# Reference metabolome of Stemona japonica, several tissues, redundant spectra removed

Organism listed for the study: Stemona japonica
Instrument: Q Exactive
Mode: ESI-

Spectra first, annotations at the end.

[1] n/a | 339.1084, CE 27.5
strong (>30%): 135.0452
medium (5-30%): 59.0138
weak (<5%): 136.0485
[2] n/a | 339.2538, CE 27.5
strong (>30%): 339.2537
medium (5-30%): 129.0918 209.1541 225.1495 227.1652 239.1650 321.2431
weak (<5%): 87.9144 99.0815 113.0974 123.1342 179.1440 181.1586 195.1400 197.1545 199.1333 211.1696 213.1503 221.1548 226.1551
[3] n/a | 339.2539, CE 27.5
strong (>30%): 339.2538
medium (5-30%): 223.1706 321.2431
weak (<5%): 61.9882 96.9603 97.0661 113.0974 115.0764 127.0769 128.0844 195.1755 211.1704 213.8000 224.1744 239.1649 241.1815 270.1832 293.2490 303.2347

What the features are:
1 (339.1084): C16H19O8-; most likely C16H20O8 as [M-H]-. No structure assigned.
Peak formulas, by exact mass: 59.0138 C2H3O2- | 135.0452 C8H7O2-
2 (339.2538): Ion formula C20H35O4-; adduct and structure open.
Peak formulas, by exact mass: 99.0815 C6H11O- | 113.0974 C7H13O- | 129.0918 C7H13O2- | 179.1440 C12H19O- | 195.1400 C12H19O2- | 197.1545 C12H21O2- | 199.1333 C11H19O3- | 209.1541 C13H21O2- | 211.1696 C13H23O2- | 213.1503 C12H21O3- | 221.1548 C14H21O2- | 225.1495 C13H21O3- | 227.1652 C13H23O3- | 239.1650 C14H23O3- | 321.2431 C20H33O3- loss of H2O | 339.2537 precursor
3 (339.2539): Ion formula C20H35O4-; adduct and structure open.
Peak formulas, by exact mass: 97.0661 C6H9O- | 113.0974 C7H13O- | 115.0764 C6H11O2- | 127.0769 C7H11O2- | 195.1755 C13H23O- | 211.1704 C13H23O2- | 223.1706 C14H23O2- | 239.1649 C14H23O3- | 241.1815 C14H25O3- loss of C6H10O | 293.2490 C19H33O2- loss of CH2O2 | 321.2431 C20H33O3- loss of H2O | 339.2538 precursor
